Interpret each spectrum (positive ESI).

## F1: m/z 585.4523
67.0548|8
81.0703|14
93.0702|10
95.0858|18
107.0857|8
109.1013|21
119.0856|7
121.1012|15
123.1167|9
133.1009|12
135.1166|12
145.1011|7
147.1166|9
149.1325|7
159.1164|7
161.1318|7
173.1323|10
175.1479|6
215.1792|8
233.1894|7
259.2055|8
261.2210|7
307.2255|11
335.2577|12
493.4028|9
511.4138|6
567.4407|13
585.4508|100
The ion is C37H61O5+. Estimated probability 0.96. Observed at 7.5 min.
Assigned peaks: 585.4508: C37H61O5+ precursor; 567.4407: C37H59O4+ (loss of H2O); 511.4138: C34H55O3+ (loss of C3H6O2); 493.4028: C34H53O2+ (loss of C3H8O3); 335.2577: C21H35O3+; 307.2255: C19H31O3+; 261.2210: C18H29O+; 259.2055: C18H27O+; 233.1894: C16H25O+; 215.1792: C16H23+; 175.1479: C13H19+; 173.1323: C13H17+; 161.1318: C12H17+; 159.1164: C12H15+; 149.1325: C11H17+; 147.1166: C11H15+; 145.1011: C11H13+; 135.1166: C10H15+; 133.1009: C10H13+; 123.1167: C9H15+; 121.1012: C9H13+; 119.0856: C9H11+; 109.1013: C8H13+; 107.0857: C8H11+; 95.0858: C7H11+; 93.0702: C7H9+; 81.0703: C6H9+; 67.0548: C5H7+

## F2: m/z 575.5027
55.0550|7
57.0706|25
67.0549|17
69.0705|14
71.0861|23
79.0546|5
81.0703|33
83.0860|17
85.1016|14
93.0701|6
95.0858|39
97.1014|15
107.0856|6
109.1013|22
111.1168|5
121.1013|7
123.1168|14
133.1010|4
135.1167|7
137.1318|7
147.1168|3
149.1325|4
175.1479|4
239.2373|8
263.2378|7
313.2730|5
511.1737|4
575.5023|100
Likely formula C37H68O5 ([M+H-H2O]+, ion C37H67O4+). Class: Glycerolipids. Estimated probability 0.95. Observed at 7.5 min.
Assigned peaks: 575.5023: C37H67O4+ precursor; 313.2730: C19H37O3+; 263.2378: C18H31O+; 239.2373: C16H31O+; 175.1479: C13H19+; 149.1325: C11H17+; 147.1168: C11H15+; 137.1318: C10H17+; 135.1167: C10H15+; 133.1010: C10H13+; 123.1168: C9H15+; 121.1013: C9H13+; 111.1168: C8H15+; 109.1013: C8H13+; 107.0856: C8H11+; 97.1014: C7H13+; 95.0858: C7H11+; 93.0701: C7H9+; 85.1016: C6H13+; 83.0860: C6H11+; 81.0703: C6H9+; 79.0546: C6H7+; 71.0861: C5H11+; 69.0705: C5H9+; 67.0549: C5H7+; 57.0706: C4H9+; 55.0550: C4H7+

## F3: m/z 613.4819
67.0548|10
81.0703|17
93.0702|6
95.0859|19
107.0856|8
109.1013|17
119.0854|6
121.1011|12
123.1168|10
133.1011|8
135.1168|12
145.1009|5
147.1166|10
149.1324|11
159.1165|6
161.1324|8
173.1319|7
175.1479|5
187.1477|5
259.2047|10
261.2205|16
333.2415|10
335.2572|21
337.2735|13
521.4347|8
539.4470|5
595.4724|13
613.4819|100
The ion is C39H65O5+. Class: Glycerolipids. Estimated probability 1.00. Observed at 7.5 min.
Assigned peaks: 613.4819: C39H65O5+ precursor; 595.4724: C39H63O4+ (loss of H2O); 539.4470: C36H59O3+ (loss of C3H6O2); 521.4347: C36H57O2+ (loss of C3H8O3); 337.2735: C21H37O3+; 335.2572: C21H35O3+; 333.2415: C21H33O3+; 261.2205: C18H29O+; 259.2047: C18H27O+; 187.1477: C14H19+; 175.1479: C13H19+; 173.1319: C13H17+; 161.1324: C12H17+; 159.1165: C12H15+; 149.1324: C11H17+; 147.1166: C11H15+; 145.1009: C11H13+; 135.1168: C10H15+; 133.1011: C10H13+; 123.1168: C9H15+; 121.1011: C9H13+; 119.0854: C9H11+; 109.1013: C8H13+; 107.0856: C8H11+; 95.0859: C7H11+; 93.0702: C7H9+; 81.0703: C6H9+; 67.0548: C5H7+

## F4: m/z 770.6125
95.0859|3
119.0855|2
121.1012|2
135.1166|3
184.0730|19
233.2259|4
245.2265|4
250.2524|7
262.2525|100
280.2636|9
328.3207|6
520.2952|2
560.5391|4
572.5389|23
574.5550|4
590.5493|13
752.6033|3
[M+H]+ of HexCer 38:2;O3, C44H83NO9. Estimated probability 0.93. Observed at 7.5 min.
Assigned peaks: 590.5493: C38H72NO3+; 574.5550: C38H72NO2+; 572.5389: C38H70NO2+; 560.5391: C37H70NO2+; 328.3207: C20H42NO2+; 280.2636: C18H34NO+; 262.2525: C18H32N+; 250.2524: C17H32N+; 245.2265: C18H29+; 233.2259: C17H29+; 184.0730: C9H12O4+•

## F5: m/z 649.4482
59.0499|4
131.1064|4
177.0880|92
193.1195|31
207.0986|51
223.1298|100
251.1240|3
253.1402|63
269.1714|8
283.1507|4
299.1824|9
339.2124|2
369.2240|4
No annotation. Observed at 7.5 min.

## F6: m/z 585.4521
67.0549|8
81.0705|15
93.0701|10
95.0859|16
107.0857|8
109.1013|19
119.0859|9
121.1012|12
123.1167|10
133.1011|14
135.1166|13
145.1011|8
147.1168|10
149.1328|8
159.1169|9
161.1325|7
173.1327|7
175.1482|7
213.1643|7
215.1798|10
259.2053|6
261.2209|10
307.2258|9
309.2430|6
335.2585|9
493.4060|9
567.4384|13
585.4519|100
The ion is C37H61O5+. Estimated probability 0.96. Observed at 7.5 min.
Assigned peaks: 585.4519: C37H61O5+ precursor; 567.4384: C37H59O4+ (loss of H2O); 493.4060: C34H53O2+ (loss of C3H8O3); 335.2585: C21H35O3+; 309.2430: C19H33O3+; 307.2258: C19H31O3+; 261.2209: C18H29O+; 259.2053: C18H27O+; 215.1798: C16H23+; 213.1643: C16H21+; 175.1482: C13H19+; 173.1327: C13H17+; 161.1325: C12H17+; 159.1169: C12H15+; 149.1328: C11H17+; 147.1168: C11H15+; 145.1011: C11H13+; 135.1166: C10H15+; 133.1011: C10H13+; 123.1167: C9H15+; 121.1012: C9H13+; 119.0859: C9H11+; 109.1013: C8H13+; 107.0857: C8H11+; 95.0859: C7H11+; 93.0701: C7H9+; 81.0705: C6H9+; 67.0549: C5H7+

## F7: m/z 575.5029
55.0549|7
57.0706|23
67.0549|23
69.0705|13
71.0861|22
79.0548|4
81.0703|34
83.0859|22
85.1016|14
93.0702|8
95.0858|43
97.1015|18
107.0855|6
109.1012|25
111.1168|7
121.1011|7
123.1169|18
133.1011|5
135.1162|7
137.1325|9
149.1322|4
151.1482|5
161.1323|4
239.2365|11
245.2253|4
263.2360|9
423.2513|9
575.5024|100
Likely formula C37H68O5 ([M+H-H2O]+, ion C37H67O4+). Class: Glycerolipids. Estimated probability 0.95. Observed at 7.5 min.
Assigned peaks: 575.5024: C37H67O4+ precursor; 263.2360: C18H31O+; 239.2365: C16H31O+; 161.1323: C12H17+; 151.1482: C11H19+; 149.1322: C11H17+; 137.1325: C10H17+; 135.1162: C10H15+; 133.1011: C10H13+; 123.1169: C9H15+; 121.1011: C9H13+; 111.1168: C8H15+; 109.1012: C8H13+; 107.0855: C8H11+; 97.1015: C7H13+; 95.0858: C7H11+; 93.0702: C7H9+; 85.1016: C6H13+; 83.0859: C6H11+; 81.0703: C6H9+; 79.0548: C6H7+; 71.0861: C5H11+; 69.0705: C5H9+; 67.0549: C5H7+; 57.0706: C4H9+; 55.0549: C4H7+

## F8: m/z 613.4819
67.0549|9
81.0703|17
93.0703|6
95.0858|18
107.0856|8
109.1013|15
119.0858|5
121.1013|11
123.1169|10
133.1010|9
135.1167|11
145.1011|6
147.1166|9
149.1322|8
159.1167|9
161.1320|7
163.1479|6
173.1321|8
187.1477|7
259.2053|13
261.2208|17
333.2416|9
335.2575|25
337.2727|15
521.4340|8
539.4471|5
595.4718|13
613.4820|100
The ion is C39H65O5+. Class: Glycerolipids. Estimated probability 1.00. Observed at 7.5 min.
Assigned peaks: 613.4820: C39H65O5+ precursor; 595.4718: C39H63O4+ (loss of H2O); 539.4471: C36H59O3+ (loss of C3H6O2); 521.4340: C36H57O2+ (loss of C3H8O3); 337.2727: C21H37O3+; 335.2575: C21H35O3+; 333.2416: C21H33O3+; 261.2208: C18H29O+; 259.2053: C18H27O+; 187.1477: C14H19+; 173.1321: C13H17+; 163.1479: C12H19+; 161.1320: C12H17+; 159.1167: C12H15+; 149.1322: C11H17+; 147.1166: C11H15+; 145.1011: C11H13+; 135.1167: C10H15+; 133.1010: C10H13+; 123.1169: C9H15+; 121.1013: C9H13+; 119.0858: C9H11+; 109.1013: C8H13+; 107.0856: C8H11+; 95.0858: C7H11+; 93.0703: C7H9+; 81.0703: C6H9+; 67.0549: C5H7+

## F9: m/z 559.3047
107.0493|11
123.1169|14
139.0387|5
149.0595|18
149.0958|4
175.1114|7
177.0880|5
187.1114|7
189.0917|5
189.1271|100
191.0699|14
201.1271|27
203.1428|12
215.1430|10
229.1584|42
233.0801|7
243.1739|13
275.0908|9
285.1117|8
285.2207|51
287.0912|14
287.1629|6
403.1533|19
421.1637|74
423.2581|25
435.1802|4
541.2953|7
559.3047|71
Precursor ion composition C35H43O6+; no structure assigned. Observed at 7.5 min.
Assigned peaks: 559.3047: C35H43O6+ precursor; 541.2953: C35H41O5+ (loss of H2O); 435.1802: C26H27O6+; 421.1637: C25H25O6+; 403.1533: C25H23O5+; 287.0912: C16H15O5+; 285.2207: C20H29O+; 285.1117: C17H17O4+; 275.0908: C15H15O5+; 243.1739: C17H23O+; 233.0801: C13H13O4+; 229.1584: C16H21O+; 215.1430: C15H19O+; 203.1428: C14H19O+; 201.1271: C14H17O+; 191.0699: C11H11O3+; 189.1271: C13H17O+; 189.0917: C12H13O2+; 187.1114: C13H15O+; 175.1114: C12H15O+; 149.0958: C10H13O+; 149.0595: C9H9O2+; 139.0387: C7H7O3+; 123.1169: C9H15+; 107.0493: C7H7O+

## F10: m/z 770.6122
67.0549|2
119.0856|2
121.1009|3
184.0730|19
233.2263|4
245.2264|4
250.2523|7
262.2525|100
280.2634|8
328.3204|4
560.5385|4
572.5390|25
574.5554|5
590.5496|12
[M+H]+ of HexCer 38:2;O3, C44H83NO9. Estimated probability 0.93. Observed at 7.5 min.
Assigned peaks: 590.5496: C38H72NO3+; 574.5554: C38H72NO2+; 572.5390: C38H70NO2+; 328.3204: C20H42NO2+; 280.2634: C18H34NO+; 262.2525: C18H32N+; 250.2523: C17H32N+; 233.2263: C17H29+; 184.0730: C9H12O4+•

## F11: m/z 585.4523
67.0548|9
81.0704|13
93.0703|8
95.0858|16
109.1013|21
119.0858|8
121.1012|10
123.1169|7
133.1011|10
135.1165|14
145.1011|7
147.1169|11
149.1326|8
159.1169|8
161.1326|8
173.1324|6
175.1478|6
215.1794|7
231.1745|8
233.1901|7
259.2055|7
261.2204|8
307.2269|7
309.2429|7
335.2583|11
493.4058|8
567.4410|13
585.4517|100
The ion is C37H61O5+. Estimated probability 0.96. Observed at 7.5 min.
Assigned peaks: 585.4517: C37H61O5+ precursor; 567.4410: C37H59O4+ (loss of H2O); 493.4058: C34H53O2+ (loss of C3H8O3); 335.2583: C21H35O3+; 309.2429: C19H33O3+; 307.2269: C19H31O3+; 261.2204: C18H29O+; 259.2055: C18H27O+; 233.1901: C16H25O+; 231.1745: C16H23O+; 215.1794: C16H23+; 175.1478: C13H19+; 173.1324: C13H17+; 161.1326: C12H17+; 159.1169: C12H15+; 149.1326: C11H17+; 147.1169: C11H15+; 145.1011: C11H13+; 135.1165: C10H15+; 133.1011: C10H13+; 123.1169: C9H15+; 121.1012: C9H13+; 119.0858: C9H11+; 109.1013: C8H13+; 95.0858: C7H11+; 93.0703: C7H9+; 81.0704: C6H9+; 67.0548: C5H7+

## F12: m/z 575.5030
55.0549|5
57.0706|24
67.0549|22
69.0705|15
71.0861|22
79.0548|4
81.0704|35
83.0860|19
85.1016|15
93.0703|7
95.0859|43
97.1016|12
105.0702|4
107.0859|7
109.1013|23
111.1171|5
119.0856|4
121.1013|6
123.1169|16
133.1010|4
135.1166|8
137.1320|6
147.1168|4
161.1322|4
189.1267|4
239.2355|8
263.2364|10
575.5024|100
Likely formula C37H68O5 ([M+H-H2O]+, ion C37H67O4+). Class: Glycerolipids. Estimated probability 0.95. Observed at 7.5 min.
Assigned peaks: 575.5024: C37H67O4+ precursor; 263.2364: C18H31O+; 189.1267: C13H17O+; 161.1322: C12H17+; 147.1168: C11H15+; 137.1320: C10H17+; 135.1166: C10H15+; 133.1010: C10H13+; 123.1169: C9H15+; 121.1013: C9H13+; 119.0856: C9H11+; 111.1171: C8H15+; 109.1013: C8H13+; 107.0859: C8H11+; 105.0702: C8H9+; 97.1016: C7H13+; 95.0859: C7H11+; 93.0703: C7H9+; 85.1016: C6H13+; 83.0860: C6H11+; 81.0704: C6H9+; 79.0548: C6H7+; 71.0861: C5H11+; 69.0705: C5H9+; 67.0549: C5H7+; 57.0706: C4H9+; 55.0549: C4H7+

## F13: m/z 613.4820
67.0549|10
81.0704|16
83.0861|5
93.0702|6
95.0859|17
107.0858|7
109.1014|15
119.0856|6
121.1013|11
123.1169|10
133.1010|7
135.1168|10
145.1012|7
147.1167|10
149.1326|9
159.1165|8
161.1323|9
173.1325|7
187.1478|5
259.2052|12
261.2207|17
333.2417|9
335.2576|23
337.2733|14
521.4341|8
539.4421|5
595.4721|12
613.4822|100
The ion is C39H65O5+. Class: Glycerolipids. Estimated probability 1.00. Observed at 7.5 min.
Assigned peaks: 613.4822: C39H65O5+ precursor; 595.4721: C39H63O4+ (loss of H2O); 521.4341: C36H57O2+ (loss of C3H8O3); 337.2733: C21H37O3+; 335.2576: C21H35O3+; 333.2417: C21H33O3+; 261.2207: C18H29O+; 259.2052: C18H27O+; 187.1478: C14H19+; 173.1325: C13H17+; 161.1323: C12H17+; 159.1165: C12H15+; 149.1326: C11H17+; 147.1167: C11H15+; 145.1012: C11H13+; 135.1168: C10H15+; 133.1010: C10H13+; 123.1169: C9H15+; 121.1013: C9H13+; 119.0856: C9H11+; 109.1014: C8H13+; 107.0858: C8H11+; 95.0859: C7H11+; 93.0702: C7H9+; 83.0861: C6H11+; 81.0704: C6H9+; 67.0549: C5H7+

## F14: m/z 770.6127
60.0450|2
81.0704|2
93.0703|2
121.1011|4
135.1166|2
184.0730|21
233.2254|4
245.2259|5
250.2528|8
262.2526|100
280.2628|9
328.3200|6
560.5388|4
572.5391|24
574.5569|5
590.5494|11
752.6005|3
[M+H]+ of HexCer 38:2;O3, C44H83NO9. Estimated probability 0.94. Observed at 7.5 min.
Assigned peaks: 590.5494: C38H72NO3+; 574.5569: C38H72NO2+; 572.5391: C38H70NO2+; 560.5388: C37H70NO2+; 328.3200: C20H42NO2+; 280.2628: C18H34NO+; 262.2526: C18H32N+; 250.2528: C17H32N+; 245.2259: C18H29+; 233.2254: C17H29+; 184.0730: C9H12O4+•

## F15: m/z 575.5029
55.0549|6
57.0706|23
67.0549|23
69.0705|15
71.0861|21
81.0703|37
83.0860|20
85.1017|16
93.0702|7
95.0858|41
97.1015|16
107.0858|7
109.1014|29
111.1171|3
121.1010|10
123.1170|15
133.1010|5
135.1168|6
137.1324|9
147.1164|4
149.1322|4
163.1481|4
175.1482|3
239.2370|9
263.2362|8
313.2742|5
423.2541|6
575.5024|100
Likely formula C37H68O5 ([M+H-H2O]+, ion C37H67O4+). Class: Glycerolipids. Estimated probability 0.95. Observed at 7.6 min.
Assigned peaks: 575.5024: C37H67O4+ precursor; 313.2742: C19H37O3+; 263.2362: C18H31O+; 239.2370: C16H31O+; 175.1482: C13H19+; 163.1481: C12H19+; 149.1322: C11H17+; 147.1164: C11H15+; 137.1324: C10H17+; 135.1168: C10H15+; 133.1010: C10H13+; 123.1170: C9H15+; 121.1010: C9H13+; 111.1171: C8H15+; 109.1014: C8H13+; 107.0858: C8H11+; 97.1015: C7H13+; 95.0858: C7H11+; 93.0702: C7H9+; 85.1017: C6H13+; 83.0860: C6H11+; 81.0703: C6H9+; 71.0861: C5H11+; 69.0705: C5H9+; 67.0549: C5H7+; 57.0706: C4H9+; 55.0549: C4H7+

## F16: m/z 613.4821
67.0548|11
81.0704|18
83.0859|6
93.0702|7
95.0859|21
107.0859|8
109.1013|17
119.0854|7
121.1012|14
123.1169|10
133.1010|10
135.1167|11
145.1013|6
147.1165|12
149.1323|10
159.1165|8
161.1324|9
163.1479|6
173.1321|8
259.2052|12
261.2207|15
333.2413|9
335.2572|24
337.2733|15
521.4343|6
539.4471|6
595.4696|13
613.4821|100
The ion is C39H65O5+. Class: Glycerolipids. Estimated probability 1.00. Observed at 7.6 min.
Assigned peaks: 613.4821: C39H65O5+ precursor; 595.4696: C39H63O4+ (loss of H2O); 539.4471: C36H59O3+ (loss of C3H6O2); 521.4343: C36H57O2+ (loss of C3H8O3); 337.2733: C21H37O3+; 335.2572: C21H35O3+; 333.2413: C21H33O3+; 261.2207: C18H29O+; 259.2052: C18H27O+; 173.1321: C13H17+; 163.1479: C12H19+; 161.1324: C12H17+; 159.1165: C12H15+; 149.1323: C11H17+; 147.1165: C11H15+; 145.1013: C11H13+; 135.1167: C10H15+; 133.1010: C10H13+; 123.1169: C9H15+; 121.1012: C9H13+; 119.0854: C9H11+; 109.1013: C8H13+; 107.0859: C8H11+; 95.0859: C7H11+; 93.0702: C7H9+; 83.0859: C6H11+; 81.0704: C6H9+; 67.0548: C5H7+

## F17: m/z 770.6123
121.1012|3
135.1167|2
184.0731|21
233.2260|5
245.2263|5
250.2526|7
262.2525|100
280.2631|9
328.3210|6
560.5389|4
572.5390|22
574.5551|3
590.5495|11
[M+H]+ of HexCer 38:2;O3, C44H83NO9. Estimated probability 0.93. Observed at 7.6 min.
Assigned peaks: 590.5495: C38H72NO3+; 572.5390: C38H70NO2+; 560.5389: C37H70NO2+; 328.3210: C20H42NO2+; 280.2631: C18H34NO+; 262.2525: C18H32N+; 250.2526: C17H32N+; 245.2263: C18H29+; 233.2260: C17H29+; 184.0731: C9H12O4+•

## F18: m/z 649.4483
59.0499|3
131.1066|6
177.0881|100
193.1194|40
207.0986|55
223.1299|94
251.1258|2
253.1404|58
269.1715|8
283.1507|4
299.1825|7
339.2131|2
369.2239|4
No confident match or formula. Observed at 7.6 min.

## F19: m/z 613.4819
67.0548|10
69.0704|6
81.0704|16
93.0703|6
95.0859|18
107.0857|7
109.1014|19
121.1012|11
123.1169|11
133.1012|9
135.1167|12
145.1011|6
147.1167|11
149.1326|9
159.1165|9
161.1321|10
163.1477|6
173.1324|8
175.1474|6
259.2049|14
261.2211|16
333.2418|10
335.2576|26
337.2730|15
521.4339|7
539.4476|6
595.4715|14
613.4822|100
Likely formula C39H64O5 ([M+H]+, ion C39H65O5+). Class: Glycerolipids. Estimated probability 0.98. Observed at 7.6 min.
Assigned peaks: 613.4822: C39H65O5+ precursor; 595.4715: C39H63O4+ (loss of H2O); 539.4476: C36H59O3+ (loss of C3H6O2); 521.4339: C36H57O2+ (loss of C3H8O3); 337.2730: C21H37O3+; 335.2576: C21H35O3+; 333.2418: C21H33O3+; 261.2211: C18H29O+; 259.2049: C18H27O+; 175.1474: C13H19+; 173.1324: C13H17+; 163.1477: C12H19+; 161.1321: C12H17+; 159.1165: C12H15+; 149.1326: C11H17+; 147.1167: C11H15+; 145.1011: C11H13+; 135.1167: C10H15+; 133.1012: C10H13+; 123.1169: C9H15+; 121.1012: C9H13+; 109.1014: C8H13+; 107.0857: C8H11+; 95.0859: C7H11+; 93.0703: C7H9+; 81.0704: C6H9+; 69.0704: C5H9+; 67.0548: C5H7+

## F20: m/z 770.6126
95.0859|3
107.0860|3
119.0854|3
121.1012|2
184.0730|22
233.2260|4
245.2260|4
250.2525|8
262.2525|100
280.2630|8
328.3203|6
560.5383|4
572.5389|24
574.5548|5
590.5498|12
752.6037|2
Likely formula C44H83NO9 ([M+H]+, ion C44H84NO9+). Class: Sphingolipids. Estimated probability 0.95. Observed at 7.6 min.
Assigned peaks: 590.5498: C38H72NO3+; 574.5548: C38H72NO2+; 572.5389: C38H70NO2+; 560.5383: C37H70NO2+; 328.3203: C20H42NO2+; 280.2630: C18H34NO+; 262.2525: C18H32N+; 250.2525: C17H32N+; 245.2260: C18H29+; 184.0730: C9H12O4+•

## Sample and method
Organism: Thuja occidentalis
Mass spectrometer: Orbitrap Fusion
This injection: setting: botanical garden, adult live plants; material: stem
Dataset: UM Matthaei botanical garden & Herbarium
Tags: Plant peptides
